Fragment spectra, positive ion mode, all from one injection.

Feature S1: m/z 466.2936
>10%: 325.274 [C20H37O3+ loss of C2H8NO4P],466.295 [precursor],326.279,184.074 [C5H15NO4P+],448.288,133.099,294.281 [C19H36NO+ loss of C3H9O6P],325.237 [C19H33O4+ loss of C3H12NO3P] | <10%: 405.246,104.108 [C5H14NO+],367.333,368.338,140.067,463.365,364.285 [C22H38NO3+ loss of H7O4P],464.355,464.333,449.287
Annotation: Ion formula C22H45NO7P+; adduct and structure open. Likely class: Glycerophospholipids. Confidence 0.99. It comes off at 5.8 min.

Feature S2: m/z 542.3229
>10%: 184.073,542.323 [precursor],104.107 [C5H14NO+],483.250 [C23H41NaO7P+ loss of C3H9N],539.317 | <10%: 146.981 [C2H5NaO4P+],484.254,86.096 [C5H12N+],526.329,125.000,540.323,337.280,258.111,185.079,338.280,105.110,539.824,439.226
Annotation: Ion formula C26H50NNaO7P+; adduct and structure open. Confidence 0.97. It comes off at 5.8 min.

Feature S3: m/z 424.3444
>10%: 424.345 [precursor],85.029 [C4H5O2+] | <10%: 422.332,144.103 [C7H14NO2+],81.071 [C6H9+],97.101 [C7H13+],365.272 [C22H37O4+ loss of C3H9N],263.238 [C18H31O+ loss of C7H15NO3],93.068 [C7H9+],147.119,245.195,422.416,268.162,270.284,109.102 [C8H13+],189.165,307.267,83.086
Annotation: CAR 18:2, C25H45NO4, [M+H]+; acylcarnitine by its class-specific fragments. It comes off at 5.9 min.

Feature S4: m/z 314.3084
>10%: 314.308 [precursor],296.297 [C19H38NO+ loss of H2O],284.297 [C18H38NO+ loss of CH2O] | <10%: 149.062,255.232 [C16H31O2+ loss of C3H9N],83.086 [C6H11+],266.284 [C18H36N+ loss of CH4O2],81.071 [C6H9+],285.305,268.303,270.285,294.236,298.315,214.944,97.104,278.285 [C19H36N+ loss of 2 H2O],85.099,269.308
Annotation: Ion formula C19H40NO2+; adduct and structure open. Confidence 0.91. It comes off at 6.0 min.

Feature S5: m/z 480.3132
>10%: 339.293 [C21H39O3+ loss of C2H8NO4P],480.314,340.295,462.304,419.261 | <10%: 216.066,308.299,463.308,341.303,478.293,420.267,337.277,478.342,173.024,309.300,198.055,81.073,155.012
Annotation: [M+H]+ of LPE 18:1, C23H46NO7P; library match, given at the level the spectrum supports. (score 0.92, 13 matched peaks). It comes off at 6.1 min.

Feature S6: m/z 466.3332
>10%: 466.333 [precursor],294.318 [C20H40N+ loss of C3H9O6P] | <10%: 312.327 [C20H42NO+ loss of C3H7O5P],295.323,464.316,448.323 [C23H47NO5P+ loss of H2O],155.012,142.028,198.054,292.302 [C20H38N+ loss of C3H11O6P],313.277,140.067,392.299,423.288 [C21H44O6P+ loss of C2H5N],313.333,449.322,327.294,177.090
Annotation: C23H49NO6P+; most likely C23H48NO6P as [M+H]+. No structure assigned. Likely class: Glycerophospholipids. Confidence 0.93. It comes off at 6.9 min.
Chance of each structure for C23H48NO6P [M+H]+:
- CCCCCCCCC=CCCCCCCCCNCCOP(=O)(O)OCC(O)CO (in silico): 0.09
- not listed: 0.91

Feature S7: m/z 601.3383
>10%: 341.308 [C21H41O3+],342.310,583.329 [C27H52O11P+ loss of H2O],155.012 | <10%: 335.079,565.323,584.338,339.292,421.274,98.986,173.024,343.311
Annotation: Lipid LPI 18:0 (C27H53O12P, [M+H]+); chains and positions are not fixed. Confidence 0.97. It comes off at 6.9 min.

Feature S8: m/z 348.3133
>10%: 313.276 [C19H37O3+ loss of H2O + NH3],239.238 [C16H31O+ loss of C3H11NO3],331.287 [C19H39O4+ loss of NH3],314.278,240.242,95.086 [C7H11+] | <10%: 85.102 [C6H13+],97.101 [C7H13+],257.250 [C16H33O2+ loss of C3H9NO2],109.100 [C8H13+],331.218,221.225 [C16H29+ loss of C3H13NO4],81.069 [C6H9+],83.084 [C6H11+],275.260,332.290,123.118 [C9H15+],313.207
Annotation: [M+NH4]+ of MG 16:0, C19H38O4; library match, given at the level the spectrum supports. The spectrum gives chain length, not branching or attachment site. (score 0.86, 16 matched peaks). It comes off at 7.1 min.

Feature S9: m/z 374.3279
>10%: 265.253 [C18H33O+ loss of C3H11NO3],339.290 [C21H39O3+ loss of H2O + NH3],357.301 [C21H41O4+ loss of NH3],247.243 [C18H31+ loss of C3H13NO4],266.256,340.294,121.101 [C9H13+] | <10%: 283.261 [C18H35O2+ loss of C3H9NO2],135.117 [C10H15+],358.302,109.100 [C8H13+],95.085 [C7H11+],97.100 [C7H13+],83.085 [C6H11+],81.069 [C6H9+],149.133 [C11H17+],123.116 [C9H15+],248.246
Annotation: Lipid MG 18:1 (C21H40O4, [M+NH4]+); chains and positions are not fixed. Confidence 0.93. It comes off at 7.2 min.

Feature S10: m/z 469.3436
>10%: 188.071 [C11H10NO2+],466.332,467.337,294.317 [C20H40N+ loss of C9H5NO3],205.099 [C11H13N2O2+],159.092 [C10H11N2+],469.343 [precursor],295.321,312.327,140.068,146.059 [C9H8NO+],313.332,189.073,206.101 | <10%: 155.012,425.306 [C28H41O3+ loss of CH4N2],132.080 [C9H10N+],423.339 [C28H43N2O+ loss of CH2O2]
Annotation: C29H45N2O3+; most likely C29H44N2O3 as [M+H]+. No structure assigned. Likely class: Carboxylic acids and derivatives. Confidence 0.97. It comes off at 7.3 min.

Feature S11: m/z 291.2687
>10%: 291.269 [precursor],95.084 [C7H11+ loss of C13H24O],273.260 [C20H33+ loss of H2O],81.069 [C6H9+] | <10%: 147.121,135.121,123.117 [C9H15+ loss of C11H20O],191.180 [C14H23+ loss of C6H12O],274.261,109.100 [C8H13+ loss of C12H22O],133.103 [C10H13+ loss of C10H22O],203.184,151.149 [C11H19+ loss of C9H16O],124.085,137.131,179.178 [C13H23+ loss of C7H12O],111.118 [C8H15+ loss of C12H20O],121.100 [C9H13+ loss of C11H22O]
Annotation: Ion formula C20H35O+; adduct and structure open. Confidence 1.00. It comes off at 7.7 min.

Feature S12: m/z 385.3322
>10%: 265.253 [C18H33O+ loss of C5H12O3],283.264 [C18H35O2+ loss of C5H10O2],247.243,103.076 [C5H11O2+],266.257,121.102 [C9H13+],153.127 [C10H17O+],83.086 [C6H11+],349.311 | <10%: 135.118 [C10H15+],97.101 [C7H13+],109.101 [C8H13+],149.133 [C11H17+],85.065,111.116 [C8H15+],157.121 [C9H17O2+],209.192 [C14H25O+ loss of C9H20O3],167.141 [C11H19O+]
Annotation: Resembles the [M+H]+ spectrum of MG 18:1 (m/z 357.2999); the precursor differs by +C2H4. So [M+H]+ of C23H44O4. Treat the relationship as a lead only. It comes off at 7.9 min.

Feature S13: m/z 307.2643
>10%: 307.264 [precursor],95.085 [C7H11+],81.070 [C6H9+],109.101 [C8H13+ loss of C12H22O2],123.117 [C9H15+ loss of C11H20O2],261.222 [C18H29O+ loss of C2H6O],137.132 [C10H17+ loss of C10H18O2],243.210 [C18H27+ loss of C2H8O2] | <10%: 121.103 [C9H13+ loss of C11H22O2],149.132 [C11H17+ loss of C9H18O2],179.143 [C12H19O+ loss of C8H16O],107.085 [C8H11+],262.227,161.131 [C12H17+ loss of C8H18O2],151.149 [C11H19+ loss of C9H16O2],173.131,163.149 [C12H19+ loss of C8H16O2],165.128 [C11H17O+ loss of C9H18O]
Annotation: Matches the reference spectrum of FA 18:3 ethyl ester: C20H34O2, ion [M+H]+. It comes off at 7.9 min.

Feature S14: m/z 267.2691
>10%: 85.101 [C6H13+ loss of C12H22O],95.085 [C7H11+ loss of C11H24O],109.101 [C8H13+ loss of C10H22O],97.101 [C7H13+ loss of C11H22O],83.085 [C6H11+ loss of C12H24O],81.069 [C6H9+ loss of C12H26O],123.118 [C9H15+ loss of C9H20O],99.117 [C7H15+ loss of C11H20O],267.269 [precursor],111.118 [C8H15+ loss of C10H20O],113.131 [C8H17+ loss of C10H18O] | <10%: 249.261,85.066 [C5H9O+ loss of C13H26],110.105,96.088,127.147 [C9H19+ loss of C9H16O],165.161,185.189 [C12H25O+ loss of C6H10]
Annotation: Ion formula C18H35O+; adduct and structure open. Confidence 1.00. It comes off at 8.0 min.
Chance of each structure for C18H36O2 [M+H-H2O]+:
- stearic acid, CCCCCCCCCCCCCCCCCC(=O)O: 0.10
- not listed: 0.90

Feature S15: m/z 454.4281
>10%: 236.239 [C16H30N+],436.416 [C28H54NO2+ loss of H2O],264.270 [C18H34N+ loss of C10H22O3],437.423,237.244,418.404 [C28H52NO+ loss of 2 H2O],254.247 [C16H32NO+],224.239 [C15H30N+],265.273 | <10%: 282.283,225.244,313.276 [C19H37O3+ loss of C9H19N],406.404 [C27H52NO+ loss of CH4O2],208.204 [C14H26N+],438.426,452.202,120.083 [C8H10N+],121.104
Annotation: ceramide; Cer 28:1;O2; C28H55NO3; [M+H]+. It comes off at 8.2 min.

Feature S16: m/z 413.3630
>10%: 311.293 [C20H39O2+ loss of C5H10O2],265.252 [C18H33O+ loss of C7H16O3],247.243,135.118 [C10H15+],312.297,103.074 [C5H11O2+] | <10%: 266.255,248.252,149.133 [C11H17+],111.114,111.078,97.102 [C7H13+],121.103,153.133,325.308 [C21H41O2+ loss of C4H8O2],123.114,151.151,139.158
Annotation: C25H49O4+; most likely C25H48O4 as [M+H]+. No structure assigned. Likely class: Fatty Acyls. Confidence 0.95. It comes off at 8.9 min.

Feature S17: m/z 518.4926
>10%: 518.495 [precursor],236.237 [C16H30N+],262.253 [C18H32N+],515.356,264.266 [C18H34N+],516.360,263.255,250.250,280.262 [C18H34NO+],225.244,125.060 [C7H9O2+],254.241 | <10%: 500.486 [C34H62NO+ loss of H2O],515.534,179.067,265.267,281.280,411.204
Annotation: Best ion formula, uncertain: C34H64NO2+. Confidence 0.76. It comes off at 9.3 min.

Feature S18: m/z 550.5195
>10%: 250.253 [C17H32N+],532.511 [C35H66NO2+ loss of H2O],264.269 [C18H34N+],533.504,514.501 [C35H64NO+ loss of 2 H2O],262.255 [C18H32N+],548.492,263.252,282.284,143.087 [C11H11+],95.085 [C7H11+] | <10%: 123.117 [C9H15+],238.260,265.276,534.507,326.267 [C19H36NO3+],312.249,251.252
Annotation: C35H68NO3+; most likely C35H67NO3 as [M+H]+. No structure assigned. Confidence 0.94. It comes off at 9.5 min.

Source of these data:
Organism or sample type: Homo sapiens
Instrument: impact
Preparation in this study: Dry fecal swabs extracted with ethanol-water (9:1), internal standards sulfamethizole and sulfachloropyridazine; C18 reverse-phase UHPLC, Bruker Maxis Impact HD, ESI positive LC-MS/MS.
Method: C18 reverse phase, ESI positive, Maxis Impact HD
Clinical group: healthy
Extract: ethanol-water (9:1)
Time: day 2
Material: feces
Title: Malawi Legume Study
